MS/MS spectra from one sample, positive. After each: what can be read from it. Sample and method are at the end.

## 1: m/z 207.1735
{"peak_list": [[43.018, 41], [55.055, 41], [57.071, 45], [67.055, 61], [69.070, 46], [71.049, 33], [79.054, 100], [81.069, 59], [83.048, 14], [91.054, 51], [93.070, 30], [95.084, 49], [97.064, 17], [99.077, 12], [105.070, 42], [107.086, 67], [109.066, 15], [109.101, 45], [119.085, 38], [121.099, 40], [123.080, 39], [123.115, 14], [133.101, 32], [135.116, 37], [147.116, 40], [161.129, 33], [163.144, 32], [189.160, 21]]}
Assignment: Ion formula C14H23O+; adduct and structure open.
Peaks:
- m/z 43.018 C2H3O+
- m/z 55.055 C4H7+
- m/z 57.071 C4H9+
- m/z 67.055 C5H7+
- m/z 69.070 C5H9+
- m/z 71.049 C4H7O+
- m/z 79.054 C6H7+
- m/z 81.069 C6H9+
- m/z 83.048 C5H7O+
- m/z 91.054 C7H7+
- m/z 93.070 C7H9+
- m/z 97.064 C6H9O+
- m/z 105.070 C8H9+
- m/z 107.086 C8H11+
- m/z 109.101 C8H13+ (loss of C6H10O)
- m/z 119.085 C9H11+ (loss of C5H12O)
- m/z 123.080 C8H11O+ (loss of C6H12)
- m/z 133.101 C10H13+ (loss of C4H10O)
- m/z 135.116 C10H15+ (loss of C4H8O)
- m/z 147.116 C11H15+ (loss of C3H8O)

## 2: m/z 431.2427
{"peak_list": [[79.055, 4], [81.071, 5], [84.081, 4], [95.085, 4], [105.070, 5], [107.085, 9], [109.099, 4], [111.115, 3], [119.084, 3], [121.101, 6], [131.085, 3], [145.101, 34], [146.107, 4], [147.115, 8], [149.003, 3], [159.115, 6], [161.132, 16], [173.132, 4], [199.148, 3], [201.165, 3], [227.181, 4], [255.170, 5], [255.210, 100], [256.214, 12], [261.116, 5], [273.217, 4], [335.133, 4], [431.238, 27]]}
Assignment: Ion formula C25H35O6+; adduct and structure open. Likely class: Steroids and steroid derivatives.
Chance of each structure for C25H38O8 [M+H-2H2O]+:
- Androsterone glucuronide, CC12CCC3C(CCC4CC(OC5OC(C(=O)O)C(O)C(O)C5O)CCC43C)C1CCC2=O, p=30%
- not listed, p=70%
Peaks:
- m/z 79.055 C6H7+
- m/z 81.071 C6H9+
- m/z 95.085 C7H11+
- m/z 105.070 C8H9+
- m/z 107.085 C8H11+
- m/z 121.101 C9H13+
- m/z 145.101 C11H13+
- m/z 161.132 C12H17+
- m/z 255.210 C19H27+
- m/z 431.238 precursor

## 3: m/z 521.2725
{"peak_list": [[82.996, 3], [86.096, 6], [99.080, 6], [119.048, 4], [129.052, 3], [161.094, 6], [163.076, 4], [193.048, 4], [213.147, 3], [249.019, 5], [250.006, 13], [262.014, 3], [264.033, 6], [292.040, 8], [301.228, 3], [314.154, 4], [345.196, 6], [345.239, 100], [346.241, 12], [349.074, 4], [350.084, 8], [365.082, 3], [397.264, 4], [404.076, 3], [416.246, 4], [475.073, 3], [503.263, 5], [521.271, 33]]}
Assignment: Ion formula C26H42NaO9+; adduct and structure open.
Peaks:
- m/z 99.080 C6H11O+
- m/z 161.094 C9H14NaO+
- m/z 163.076 C10H11O2+
- m/z 250.006 C9H7NaO7+•
- m/z 345.239 C20H34NaO3+
- m/z 503.263 C26H40NaO8+ (loss of H2O)
- m/z 521.271 precursor

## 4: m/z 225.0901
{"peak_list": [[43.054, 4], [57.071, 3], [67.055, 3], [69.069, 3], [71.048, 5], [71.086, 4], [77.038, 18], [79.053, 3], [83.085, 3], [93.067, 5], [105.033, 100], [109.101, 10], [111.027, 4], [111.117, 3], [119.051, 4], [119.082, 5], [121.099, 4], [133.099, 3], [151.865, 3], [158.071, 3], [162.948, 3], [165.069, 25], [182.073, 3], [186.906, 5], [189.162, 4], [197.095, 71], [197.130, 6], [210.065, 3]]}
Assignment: Ion formula C15H13O2+; adduct and structure open.
Peaks:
- m/z 77.038 C6H5+
- m/z 105.033 C7H5O+
- m/z 165.069 C13H9+ (loss of C2H4O2)
- m/z 197.095 C14H13O+ (loss of CO)

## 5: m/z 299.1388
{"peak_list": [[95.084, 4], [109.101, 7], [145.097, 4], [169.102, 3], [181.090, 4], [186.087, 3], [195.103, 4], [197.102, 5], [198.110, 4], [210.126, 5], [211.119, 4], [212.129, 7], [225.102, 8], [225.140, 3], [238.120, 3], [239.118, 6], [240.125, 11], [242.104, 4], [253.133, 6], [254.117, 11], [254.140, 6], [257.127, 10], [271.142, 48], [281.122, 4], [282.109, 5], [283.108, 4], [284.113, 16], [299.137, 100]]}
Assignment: Ion formula C17H19N2O3+; adduct and structure open.
Peaks:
- m/z 95.084 C7H11+
- m/z 109.101 C8H13+
- m/z 145.097 C6H13N2O2+
- m/z 169.102 C13H13+
- m/z 195.103 C11H15O3+
- m/z 210.126 C15H16N+ (loss of C2H3NO3)
- m/z 225.102 C14H13N2O+ (loss of C3H6O2)
- m/z 239.118 C15H15N2O+ (loss of C2H4O2)
- m/z 240.125 C15H16N2O+•
- m/z 253.133 C16H17N2O+ (loss of CH2O2)
- m/z 254.117 C16H16NO2+ (loss of CH3NO)
- m/z 254.140 C16H18N2O+•
- m/z 257.127 C15H17N2O2+ (loss of C2H2O)
- m/z 271.142 C16H19N2O2+ (loss of CO)
- m/z 283.108 C16H15N2O3+ (loss of CH4)
- m/z 284.113 C16H16N2O3+•
- m/z 299.137 precursor

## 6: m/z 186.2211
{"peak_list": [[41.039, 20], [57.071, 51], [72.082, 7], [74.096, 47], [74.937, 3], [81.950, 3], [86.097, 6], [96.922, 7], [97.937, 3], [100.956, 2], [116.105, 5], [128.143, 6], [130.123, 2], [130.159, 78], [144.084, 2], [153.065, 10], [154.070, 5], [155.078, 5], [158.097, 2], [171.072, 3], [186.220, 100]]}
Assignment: Ion formula C12H28N+; adduct and structure open. Likely class: Organonitrogen compounds.
Peaks:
- m/z 41.039 C3H5+
- m/z 57.071 C4H9+
- m/z 74.096 C4H12N+
- m/z 86.097 C5H12N+
- m/z 128.143 C8H18N+ (loss of C4H10)
- m/z 130.159 C8H20N+ (loss of C4H8)
- m/z 186.220 precursor

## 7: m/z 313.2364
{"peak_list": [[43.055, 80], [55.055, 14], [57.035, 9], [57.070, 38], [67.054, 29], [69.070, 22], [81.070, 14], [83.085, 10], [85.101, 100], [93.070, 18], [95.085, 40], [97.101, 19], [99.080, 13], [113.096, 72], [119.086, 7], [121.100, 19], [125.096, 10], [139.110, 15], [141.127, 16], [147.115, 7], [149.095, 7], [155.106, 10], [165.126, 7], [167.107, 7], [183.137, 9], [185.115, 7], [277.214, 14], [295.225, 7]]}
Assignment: Ion formula C18H33O4+; adduct and structure open.
Peaks:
- m/z 43.055 C3H7+
- m/z 55.055 C4H7+
- m/z 57.035 C3H5O+
- m/z 57.070 C4H9+
- m/z 67.054 C5H7+
- m/z 69.070 C5H9+
- m/z 81.070 C6H9+
- m/z 83.085 C6H11+
- m/z 85.101 C6H13+
- m/z 93.070 C7H9+
- m/z 95.085 C7H11+
- m/z 97.101 C7H13+
- m/z 99.080 C6H11O+
- m/z 113.096 C7H13O+
- m/z 119.086 C9H11+
- m/z 121.100 C9H13+
- m/z 125.096 C8H13O+
- m/z 139.110 C9H15O+
- m/z 141.127 C9H17O+
- m/z 147.115 C11H15+
- m/z 149.095 C10H13O+
- m/z 155.106 C9H15O2+
- m/z 165.126 C11H17O+
- m/z 167.107 C10H15O2+
- m/z 183.137 C11H19O2+
- m/z 277.214 C18H29O2+ (loss of 2 H2O)
- m/z 295.225 C18H31O3+ (loss of H2O)

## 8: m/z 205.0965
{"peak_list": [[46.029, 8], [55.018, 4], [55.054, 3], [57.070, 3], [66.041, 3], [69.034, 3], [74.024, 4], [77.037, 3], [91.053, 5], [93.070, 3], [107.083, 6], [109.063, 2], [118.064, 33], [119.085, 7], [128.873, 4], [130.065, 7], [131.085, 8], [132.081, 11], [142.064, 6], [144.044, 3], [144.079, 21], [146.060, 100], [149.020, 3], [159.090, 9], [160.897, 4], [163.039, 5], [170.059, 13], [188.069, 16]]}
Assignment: Level 3: C11H12N2O2 | [M+H]+ | Tryptophan or isomer | NC(Cc1c[nH]c2ccccc12)C(=O)O.
Peaks:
- m/z 74.024 C2H4NO2+
- m/z 91.053 C7H7+
- m/z 118.064 C8H8N+ (loss of C3H5NO2)
- m/z 130.065 C9H8N+ (loss of C2H5NO2)
- m/z 132.081 C9H10N+ (loss of C2H3NO2)
- m/z 142.064 C10H8N+ (loss of CH5NO2)
- m/z 144.044 C9H6NO+ (loss of C2H7NO)
- m/z 146.060 C9H8NO+ (loss of C2H5NO)
- m/z 159.090 C10H11N2+ (loss of CH2O2)
- m/z 170.059 C11H8NO+ (loss of H2O + NH3)
- m/z 188.069 C11H10NO2+ (loss of NH3)

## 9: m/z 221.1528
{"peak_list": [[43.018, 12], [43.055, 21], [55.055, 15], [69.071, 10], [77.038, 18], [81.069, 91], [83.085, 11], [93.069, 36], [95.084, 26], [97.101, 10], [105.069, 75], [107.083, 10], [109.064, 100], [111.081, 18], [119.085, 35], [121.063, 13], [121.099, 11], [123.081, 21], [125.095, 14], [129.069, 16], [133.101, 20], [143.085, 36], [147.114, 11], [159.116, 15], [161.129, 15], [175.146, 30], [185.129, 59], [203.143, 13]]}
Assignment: Ion formula C14H21O2+; adduct and structure open.
Peaks:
- m/z 43.018 C2H3O+
- m/z 43.055 C3H7+
- m/z 55.055 C4H7+
- m/z 77.038 C6H5+
- m/z 81.069 C6H9+
- m/z 83.085 C6H11+
- m/z 93.069 C7H9+
- m/z 95.084 C7H11+
- m/z 97.101 C7H13+
- m/z 105.069 C8H9+
- m/z 109.064 C7H9O+
- m/z 111.081 C7H11O+
- m/z 119.085 C9H11+
- m/z 121.063 C8H9O+
- m/z 123.081 C8H11O+ (loss of C6H10O)
- m/z 125.095 C8H13O+ (loss of C6H8O)
- m/z 133.101 C10H13+ (loss of C4H8O2)
- m/z 143.085 C11H11+ (loss of C3H10O2)
- m/z 159.116 C12H15+ (loss of C2H6O2)
- m/z 203.143 C14H19O+ (loss of H2O)

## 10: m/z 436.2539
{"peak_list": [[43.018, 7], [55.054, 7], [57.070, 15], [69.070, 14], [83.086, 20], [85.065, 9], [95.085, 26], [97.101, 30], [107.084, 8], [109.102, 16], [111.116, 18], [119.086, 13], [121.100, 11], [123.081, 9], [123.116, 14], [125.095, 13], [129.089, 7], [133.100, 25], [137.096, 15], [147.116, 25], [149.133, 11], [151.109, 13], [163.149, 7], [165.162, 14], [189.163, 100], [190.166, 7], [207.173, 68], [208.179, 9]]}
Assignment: Ion C20H38NO9+, likely [M+NH4]+ of C20H34O9; structure open.
Peaks:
- m/z 43.018 C2H3O+
- m/z 55.054 C4H7+
- m/z 57.070 C4H9+
- m/z 69.070 C5H9+
- m/z 83.086 C6H11+
- m/z 85.065 C5H9O+
- m/z 95.085 C7H11+
- m/z 97.101 C7H13+
- m/z 107.084 C8H11+
- m/z 109.102 C8H13+
- m/z 111.116 C8H15+
- m/z 119.086 C9H11+
- m/z 121.100 C9H13+
- m/z 123.081 C8H11O+
- m/z 123.116 C9H15+
- m/z 125.095 C8H13O+
- m/z 133.100 C10H13+
- m/z 137.096 C9H13O+
- m/z 147.116 C11H15+
- m/z 149.133 C11H17+
- m/z 163.149 C12H19+
- m/z 165.162 C12H21+
- m/z 189.163 C14H21+
- m/z 207.173 C14H23O+

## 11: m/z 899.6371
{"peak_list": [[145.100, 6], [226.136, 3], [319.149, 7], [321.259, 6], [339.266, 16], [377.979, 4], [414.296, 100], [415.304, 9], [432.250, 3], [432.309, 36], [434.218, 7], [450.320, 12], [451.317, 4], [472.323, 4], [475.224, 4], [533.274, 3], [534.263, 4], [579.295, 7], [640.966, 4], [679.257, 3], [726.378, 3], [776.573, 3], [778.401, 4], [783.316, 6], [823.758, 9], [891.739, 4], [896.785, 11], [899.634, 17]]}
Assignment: Ion formula C52H87N2O10+; adduct and structure open. Likely class: Steroids and steroid derivatives.
Peaks:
- m/z 145.100 C11H13+
- m/z 321.259 C24H33+
- m/z 415.304 C23H43O6+
- m/z 432.309 C26H42NO4+
- m/z 434.218 C23H32NO7+
- m/z 450.320 C26H44NO5+
- m/z 899.634 precursor

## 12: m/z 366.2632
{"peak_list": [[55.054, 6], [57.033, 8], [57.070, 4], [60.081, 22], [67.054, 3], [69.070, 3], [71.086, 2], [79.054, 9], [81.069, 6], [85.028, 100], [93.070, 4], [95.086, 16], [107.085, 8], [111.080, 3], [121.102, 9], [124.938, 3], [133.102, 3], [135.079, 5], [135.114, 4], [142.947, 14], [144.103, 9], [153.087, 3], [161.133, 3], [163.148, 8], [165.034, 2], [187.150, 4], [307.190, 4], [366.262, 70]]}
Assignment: Lipid: CAR 14:3 (C21H35NO4, [M+H]+). The chain is known only by its carbons and double bonds.
Peaks:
- m/z 55.054 C4H7+
- m/z 57.033 C3H5O+
- m/z 57.070 C4H9+
- m/z 60.081 C3H10N+
- m/z 79.054 C6H7+
- m/z 81.069 C6H9+
- m/z 85.028 C4H5O2+
- m/z 95.086 C7H11+
- m/z 107.085 C8H11+
- m/z 121.102 C9H13+
- m/z 135.079 C9H11O+
- m/z 144.103 C7H14NO2+
- m/z 163.148 C12H19+
- m/z 366.262 precursor

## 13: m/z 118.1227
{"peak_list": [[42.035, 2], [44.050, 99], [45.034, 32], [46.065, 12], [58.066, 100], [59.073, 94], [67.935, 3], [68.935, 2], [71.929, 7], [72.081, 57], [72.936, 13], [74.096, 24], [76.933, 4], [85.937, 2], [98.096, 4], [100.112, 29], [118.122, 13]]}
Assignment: Formula C6H15NO, ion [M+H]+. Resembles N,N-Diethylethanolamine (CCN(CC)CCO) but not peak for peak; possibly an isomer. Belongs to Organic nitrogen compounds / Organonitrogen compounds.
Peaks:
- m/z 44.050 C2H6N+ (loss of C4H10O)
- m/z 45.034 C2H5O+ (loss of C4H11N)
- m/z 46.065 C2H8N+ (loss of C4H8O)
- m/z 58.066 C3H8N+ (loss of C3H8O)
- m/z 72.081 C4H10N+ (loss of C2H6O)
- m/z 74.096 C4H12N+ (loss of C2H4O)
- m/z 100.112 C6H14N+ (loss of H2O)
- m/z 118.122 precursor

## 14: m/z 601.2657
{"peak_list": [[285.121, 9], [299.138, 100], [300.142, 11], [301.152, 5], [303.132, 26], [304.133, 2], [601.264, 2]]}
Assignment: Ion formula C33H37N4O7+; adduct and structure open. Likely class: Tetrapyrroles and derivatives.
Peaks:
- m/z 285.121 C16H17N2O3+
- m/z 299.138 C17H19N2O3+
- m/z 303.132 C16H19N2O4+
- m/z 601.264 precursor

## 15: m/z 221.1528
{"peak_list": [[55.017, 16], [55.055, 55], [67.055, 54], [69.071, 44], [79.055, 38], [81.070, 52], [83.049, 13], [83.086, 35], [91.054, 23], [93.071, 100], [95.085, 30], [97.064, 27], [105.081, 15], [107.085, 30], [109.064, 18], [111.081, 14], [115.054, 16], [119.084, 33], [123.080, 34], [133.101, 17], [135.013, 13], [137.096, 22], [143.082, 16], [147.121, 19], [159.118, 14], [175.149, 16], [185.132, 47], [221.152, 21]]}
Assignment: Ion formula C14H21O2+; adduct and structure open.
Peaks:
- m/z 55.017 C3H3O+
- m/z 55.055 C4H7+
- m/z 67.055 C5H7+
- m/z 69.071 C5H9+
- m/z 79.055 C6H7+
- m/z 81.070 C6H9+
- m/z 83.049 C5H7O+
- m/z 83.086 C6H11+
- m/z 91.054 C7H7+
- m/z 93.071 C7H9+
- m/z 95.085 C7H11+
- m/z 97.064 C6H9O+
- m/z 107.085 C8H11+
- m/z 109.064 C7H9O+
- m/z 111.081 C7H11O+
- m/z 115.054 C9H7+
- m/z 119.084 C9H11+
- m/z 123.080 C8H11O+ (loss of C6H10O)
- m/z 133.101 C10H13+ (loss of C4H8O2)
- m/z 137.096 C9H13O+ (loss of C5H8O)
- m/z 175.149 C13H19+ (loss of CH2O2)
- m/z 185.132 C14H17+ (loss of 2 H2O)
- m/z 221.152 precursor

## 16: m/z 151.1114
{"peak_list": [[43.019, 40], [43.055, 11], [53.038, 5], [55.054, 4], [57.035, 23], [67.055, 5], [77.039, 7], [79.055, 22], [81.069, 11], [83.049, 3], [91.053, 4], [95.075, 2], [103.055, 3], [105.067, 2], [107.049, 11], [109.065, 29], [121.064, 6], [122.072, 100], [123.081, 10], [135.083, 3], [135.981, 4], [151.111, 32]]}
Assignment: Ion formula C10H15O+; adduct and structure open.
Peaks:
- m/z 43.019 C2H3O+
- m/z 43.055 C3H7+
- m/z 53.038 C4H5+ (loss of C6H10O)
- m/z 57.035 C3H5O+ (loss of C7H10)
- m/z 67.055 C5H7+ (loss of C5H8O)
- m/z 77.039 C6H5+ (loss of C4H10O)
- m/z 79.055 C6H7+ (loss of C4H8O)
- m/z 81.069 C6H9+ (loss of C4H6O)
- m/z 107.049 C7H7O+ (loss of C3H8)
- m/z 109.065 C7H9O+ (loss of C3H6)
- m/z 121.064 C8H9O+ (loss of C2H6)
- m/z 122.072 C8H10O+•
- m/z 123.081 C8H11O+ (loss of C2H4)
- m/z 151.111 precursor

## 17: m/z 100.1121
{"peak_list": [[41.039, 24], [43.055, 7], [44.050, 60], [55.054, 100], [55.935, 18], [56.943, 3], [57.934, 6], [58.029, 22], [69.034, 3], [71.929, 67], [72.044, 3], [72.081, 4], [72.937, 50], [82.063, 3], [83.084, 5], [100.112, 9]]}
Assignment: Ion C6H14N+, likely [M+H]+ of C6H13N; structure open.
Chance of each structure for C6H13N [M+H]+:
- CC1CCCCN1, p=23%
- 4-Methylpiperidine, CC1CCNCC1, p=6%
- Hexamethyleneimine, C1CCCNCC1, p=5%
- Cyclohexylamine, NC1CCCCC1, p=5%
- not listed, p=61%
Peaks:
- m/z 41.039 C3H5+ (loss of C3H9N)
- m/z 43.055 C3H7+ (loss of C3H7N)
- m/z 44.050 C2H6N+ (loss of C4H8)
- m/z 55.054 C4H7+ (loss of C2H7N)
- m/z 72.081 C4H10N+ (loss of C2H4)
- m/z 100.112 precursor

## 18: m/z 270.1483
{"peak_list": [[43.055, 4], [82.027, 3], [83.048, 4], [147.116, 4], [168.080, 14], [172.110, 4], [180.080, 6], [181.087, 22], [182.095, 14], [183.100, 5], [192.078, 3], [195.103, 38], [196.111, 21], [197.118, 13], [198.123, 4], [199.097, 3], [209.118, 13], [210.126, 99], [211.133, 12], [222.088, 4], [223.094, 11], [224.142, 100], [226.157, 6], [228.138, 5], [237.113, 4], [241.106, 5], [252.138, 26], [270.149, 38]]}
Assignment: Ion C17H20NO2+, likely [M+H]+ of C17H19NO2; structure open.
Chance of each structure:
- O=C(O)CC1(c2ccc3[nH]c4c(c3c2)CCCC4)CC1 as [M+H]+, p=11%
- Etodolac, CCc1cccc2c3c([nH]c12)C(CC)(CC(=O)O)OCC3 as [M+H-H2O]+, p=9%
- CCc1cccc2c(C(=CC(=O)O)C3CC3)c(C)[nH]c12 as [M+H]+, p=4%
- not listed, p=76%
Peaks:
- m/z 168.080 C12H10N+
- m/z 180.080 C13H10N+ (loss of C4H10O2)
- m/z 181.087 C13H11N+•
- m/z 182.095 C13H12N+ (loss of C4H8O2)
- m/z 195.103 C14H13N+•
- m/z 196.111 C14H14N+ (loss of C3H6O2)
- m/z 197.118 C14H15N+•
- m/z 209.118 C15H15N+•
- m/z 210.126 C15H16N+ (loss of C2H4O2)
- m/z 224.142 C16H18N+ (loss of CH2O2)
- m/z 226.157 C16H20N+ (loss of CO2)
- m/z 228.138 C15H18NO+ (loss of C2H2O)
- m/z 252.138 C17H18NO+ (loss of H2O)
- m/z 270.149 precursor

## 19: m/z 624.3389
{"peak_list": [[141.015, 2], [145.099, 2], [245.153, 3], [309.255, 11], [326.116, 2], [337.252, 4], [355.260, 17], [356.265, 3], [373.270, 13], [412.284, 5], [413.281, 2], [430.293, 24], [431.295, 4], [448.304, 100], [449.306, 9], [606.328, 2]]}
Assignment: Ion C32H50NO11+, likely [M+H]+ of C32H49NO11; structure open. Likely class: Steroids and steroid derivatives.
Chance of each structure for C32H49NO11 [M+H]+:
- CC(CCC(=O)NCC(=O)O)C1CCC2C3CCC4CC(OC(=O)C(O)C(O)C(O)C(O)C=O)CCC4(C)C3CC(=O)C12C (in silico), p=12%
- CC(CCC(=O)NCC(=O)O)C1CCC2C3CCC4CC(OC5OC(C(=O)O)C(O)C(O)C5O)CCC4(C)C3CC(=O)C12C (in silico), p=3%
- not listed, p=85%
Peaks:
- m/z 309.255 C23H33+
- m/z 337.252 C24H33O+
- m/z 355.260 C24H35O2+
- m/z 412.284 C26H38NO3+
- m/z 430.293 C26H40NO4+
- m/z 448.304 C26H42NO5+

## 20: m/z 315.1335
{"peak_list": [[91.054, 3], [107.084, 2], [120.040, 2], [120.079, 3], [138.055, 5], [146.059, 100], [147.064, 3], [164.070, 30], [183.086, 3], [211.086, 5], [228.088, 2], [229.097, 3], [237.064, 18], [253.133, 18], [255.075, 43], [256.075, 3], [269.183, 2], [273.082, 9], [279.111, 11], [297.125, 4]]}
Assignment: Ion C17H19N2O4+, likely [M+H]+ of C17H18N2O4; structure open.
Peaks:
- m/z 138.055 C7H8NO2+
- m/z 146.059 C9H8NO+
- m/z 164.070 C9H10NO2+
- m/z 211.086 C13H11N2O+
- m/z 237.064 C14H9N2O2+ (loss of C3H10O2)
- m/z 253.133 C16H17N2O+ (loss of CH2O3)
- m/z 255.075 C14H11N2O3+ (loss of C3H8O)
- m/z 279.111 C17H15N2O2+ (loss of 2 H2O)

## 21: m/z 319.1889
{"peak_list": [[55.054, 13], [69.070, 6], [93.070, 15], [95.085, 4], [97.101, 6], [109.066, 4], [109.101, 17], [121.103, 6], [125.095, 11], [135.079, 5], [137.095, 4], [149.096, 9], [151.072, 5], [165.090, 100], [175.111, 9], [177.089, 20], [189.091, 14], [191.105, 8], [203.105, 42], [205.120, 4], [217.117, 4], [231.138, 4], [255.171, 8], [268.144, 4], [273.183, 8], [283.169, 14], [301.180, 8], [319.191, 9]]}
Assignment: Ion C19H27O4+, likely [M+H]+ of C19H26O4; structure open.
Chance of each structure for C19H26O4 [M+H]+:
- Cc1c(C)c2c(c(C)c1O)C=CC(C)(CCCC(C)C(=O)O)O2 (in silico), p=12%
- not listed, p=88%
Peaks:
- m/z 55.054 C4H7+
- m/z 69.070 C5H9+
- m/z 93.070 C7H9+
- m/z 97.101 C7H13+
- m/z 109.101 C8H13+
- m/z 125.095 C8H13O+
- m/z 135.079 C9H11O+
- m/z 137.095 C9H13O+
- m/z 149.096 C10H13O+
- m/z 165.090 C10H13O2+
- m/z 175.111 C12H15O+
- m/z 177.089 C11H13O2+
- m/z 189.091 C12H13O2+
- m/z 191.105 C12H15O2+
- m/z 203.105 C13H15O2+
- m/z 273.183 C18H25O2+ (loss of CH2O2)
- m/z 283.169 C19H23O2+ (loss of 2 H2O)
- m/z 301.180 C19H25O3+ (loss of H2O)
- m/z 319.191 precursor

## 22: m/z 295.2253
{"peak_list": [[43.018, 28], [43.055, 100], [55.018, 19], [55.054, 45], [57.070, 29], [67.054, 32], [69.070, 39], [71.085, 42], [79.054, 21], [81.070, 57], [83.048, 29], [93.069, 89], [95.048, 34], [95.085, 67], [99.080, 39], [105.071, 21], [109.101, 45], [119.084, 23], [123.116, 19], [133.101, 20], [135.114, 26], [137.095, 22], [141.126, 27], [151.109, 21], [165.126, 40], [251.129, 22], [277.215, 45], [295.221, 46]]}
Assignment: Ion formula C18H31O3+; adduct and structure open.
Peaks:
- m/z 43.018 C2H3O+
- m/z 43.055 C3H7+
- m/z 55.018 C3H3O+
- m/z 55.054 C4H7+
- m/z 57.070 C4H9+
- m/z 67.054 C5H7+
- m/z 69.070 C5H9+
- m/z 71.085 C5H11+
- m/z 79.054 C6H7+
- m/z 81.070 C6H9+
- m/z 83.048 C5H7O+
- m/z 93.069 C7H9+
- m/z 95.048 C6H7O+
- m/z 95.085 C7H11+
- m/z 99.080 C6H11O+
- m/z 105.071 C8H9+
- m/z 109.101 C8H13+
- m/z 123.116 C9H15+
- m/z 133.101 C10H13+
- m/z 137.095 C9H13O+
- m/z 165.126 C11H17O+
- m/z 277.215 C18H29O2+ (loss of H2O)

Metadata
Source: Homo sapiens
Acquired on: 6545 Q-TOF LC/MS
Project: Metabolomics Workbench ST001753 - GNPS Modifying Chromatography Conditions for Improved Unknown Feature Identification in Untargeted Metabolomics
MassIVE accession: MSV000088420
